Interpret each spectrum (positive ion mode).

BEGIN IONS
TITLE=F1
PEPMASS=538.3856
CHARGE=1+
104.107 282 C5H14NO+
109.100 139
124.998 129
184.073 999 C5H15NO4P+
185.076 179
242.253 83
242.283 53 C16H36N+
536.399 75
538.385 734 C27H57NO7P+ precursor
END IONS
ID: Level 3: LPC 19:0 | C27H56NO7P | [M+H]+. Observed at 8.5 min.

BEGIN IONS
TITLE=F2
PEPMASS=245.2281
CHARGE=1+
105.070 99 C8H9+
107.086 34 C8H11+
119.085 92 C9H11+
121.101 52 C9H13+
133.100 137 C10H13+
135.117 61 C10H15+
147.116 125 C11H15+ (loss of C7H14)
149.133 57 C11H17+ (loss of C7H12)
161.132 110 C12H17+ (loss of C6H12)
163.148 77 C12H19+ (loss of C6H10)
175.149 85 C13H19+ (loss of C5H10)
189.164 55 C14H21+ (loss of C4H8)
203.176 37
245.227 999 C18H29+ precursor
END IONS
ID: Ion formula C18H29+; adduct and structure open. Observed at 9.0 min.
Ranked candidates for C18H30O [M+H-H2O]+: octadeca-7,9,12,15-tetraen-6-ol, CCC=CCC=CCC=CC=CC(O)CCCCC: 11%; octadeca-6,10,12,15-tetraen-9-ol, CCC=CCC=CC=CC(O)CC=CCCCCC: 6%; octadeca-4,6,9,12-tetraen-3-ol, CCCCCC=CCC=CCC=CC=CC(O)CC: 4%; other: 79%

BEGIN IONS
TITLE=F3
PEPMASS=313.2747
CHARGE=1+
109.101 156 C8H13+
119.085 128 C9H11+
133.101 135 C10H13+
147.117 160 C11H15+
149.131 260
151.111 172 C10H15O+
161.132 211 C12H17+
165.164 127 C12H21+
175.148 148
179.179 192 C13H23+
245.227 999 C18H29+ (loss of CH8O3)
246.230 169
263.237 899 C18H31O+ (loss of CH6O2)
264.241 202
END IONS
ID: Ion formula C19H37O3+; adduct and structure open. Likely class: Fatty Acyls. Observed at 9.0 min.

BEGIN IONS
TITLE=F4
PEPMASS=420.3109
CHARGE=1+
119.050 40 C8H7O+
123.044 70 C7H7O2+
136.075 554 C8H10NO+
137.079 36
142.121 27
147.044 67 C9H7O2+
155.011 23
159.150 97
165.055 254 C9H9O3+
182.081 999 C9H12NO3+
183.084 129
374.309 38
417.211 21
420.313 96 C25H42NO4+ precursor
END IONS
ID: Tentative: Tyr-C16:0 (C25H41NO4, [M+H]+), CCCCCCCCCCCCCCCC(=O)NC(Cc1ccc(O)cc1)C(=O)O, or a close isomer. Chain isomers are possible. Belongs to Carboxylic acids and derivatives. Observed at 8.7 min.

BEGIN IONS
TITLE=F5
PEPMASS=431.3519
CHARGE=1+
123.080 99 C8H11O+
135.081 70 C9H11O+
151.076 993 C9H11O2+
152.078 102
165.090 92 C10H13O2+
177.091 73 C11H13O2+
191.107 71 C12H15O2+
203.106 72 C13H15O2+
217.121 72 C14H17O2+
221.115 104 C13H17O3+
413.341 142 C28H45O2+ (loss of H2O)
428.371 102
429.371 73
431.353 999 C28H47O3+ precursor
END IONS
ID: Ion formula C28H47O3+; adduct and structure open. Likely class: Prenol lipids. Observed at 8.6 min.

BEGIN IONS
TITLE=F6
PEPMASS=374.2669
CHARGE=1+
203.179 112 C15H23+
299.264 46
372.275 46
374.267 999 C21H37NNaO3+ precursor
END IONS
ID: Ion formula C21H37NNaO3+; adduct and structure open. This ion alone may not settle the call. Observed at 8.5 min.

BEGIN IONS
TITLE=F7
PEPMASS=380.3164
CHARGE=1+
95.085 75 C7H11+
105.068 50
109.101 60 C8H13+
118.086 999 C5H12NO2+
121.102 71 C9H13+
133.103 53
245.227 88 C18H29+
263.236 139 C18H31O+
271.239 67
289.252 124 C20H33O+ (loss of C3H9NO2)
334.309 312 C22H40NO+ (loss of CH2O2)
335.313 52
362.303 71 C23H40NO2+ (loss of H2O)
380.316 325 C23H42NO3+ precursor
END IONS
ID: Ion formula C23H42NO3+; adduct and structure open. Likely class: Carboxylic acids and derivatives. Observed at 9.1 min.

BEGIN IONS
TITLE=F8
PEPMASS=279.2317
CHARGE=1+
95.084 178
109.101 299 C8H13+
123.117 171 C9H15+
131.085 93 C10H11+
137.132 150 C10H17+
161.133 90 C12H17+
165.125 94
173.133 91
187.147 101
209.154 90 C13H21O2+ (loss of C5H10)
223.168 93 C14H23O2+ (loss of C4H8)
243.210 108 C18H27+ (loss of 2 H2O)
261.219 197 C18H29O+ (loss of H2O)
279.231 999 C18H31O2+ precursor
END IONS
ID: Ion formula C18H31O2+; adduct and structure open. Observed at 8.9 min.

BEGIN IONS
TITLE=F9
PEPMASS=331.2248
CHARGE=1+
95.085 48 C7H11+
107.085 56 C8H11+
109.101 49 C8H13+
121.103 41
133.102 58
163.147 36 C12H19+
175.151 47
207.172 54 C12H24NaO+
221.227 47 C16H29+
245.225 113 C18H29+ (loss of CH3NaO3)
263.238 175 C18H31O+ (loss of CHNaO2)
264.241 67
295.261 85
331.224 999 C19H32NaO3+ precursor
END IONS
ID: Ion formula C19H32NaO3+; adduct and structure open. This ion alone may not settle the call. Observed at 8.9 min.

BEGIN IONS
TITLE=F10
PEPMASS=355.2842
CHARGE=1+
95.085 149 C7H11+
109.101 252 C8H13+
121.100 204 C9H13+
147.115 159
161.133 162 C12H17+
163.148 181 C12H19+
175.149 173 C13H19+
245.226 819 C18H29+
246.230 152
263.237 999 C18H31O+ (loss of C3H8O3)
264.240 310
337.274 744 C21H37O3+ (loss of H2O)
338.276 170
355.285 177
END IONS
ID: Likely formula C21H38O4 ([M+H]+, ion C21H39O4+). Likely class: Fatty Acyls. Observed at 8.6 min.

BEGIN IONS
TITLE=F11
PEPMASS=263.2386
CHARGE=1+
109.101 69 C8H13+
121.101 62 C9H13+
133.101 76 C10H13+
135.117 57 C10H15+
147.117 75 C11H15+
149.133 71 C11H17+
161.132 79 C12H17+
163.147 69 C12H19+
165.162 88
175.148 50 C13H19+ (loss of C5H12O)
179.179 57 C13H23+ (loss of C5H8O)
245.227 561 C18H29+ (loss of H2O)
246.229 100
263.237 999 C18H31O+ precursor
END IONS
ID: Ion formula C18H31O+; adduct and structure open. Likely class: Fatty Acyls. Observed at 9.0 min.

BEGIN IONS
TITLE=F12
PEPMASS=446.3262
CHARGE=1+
119.048 174 C8H7O+
123.043 109 C7H7O2+
136.075 877 C8H10NO+
147.042 183
165.053 404
165.090 131 C10H13O2+
182.081 999 C9H12NO3+
183.083 122
265.259 60
400.321 122 C26H42NO2+ (loss of CH2O2)
413.326 80
427.360 55
428.363 56
446.326 155 C27H44NO4+ precursor
END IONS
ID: Ion formula C27H44NO4+; adduct and structure open. Likely class: Carboxylic acids and derivatives. Observed at 8.9 min.

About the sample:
Organism or sample type: Homo sapiens
Acquired on: maXis
Study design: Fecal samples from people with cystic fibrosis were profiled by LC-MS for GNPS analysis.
Clinical group: cystic fibrosis
Material: feces
Title: CF Fecal study
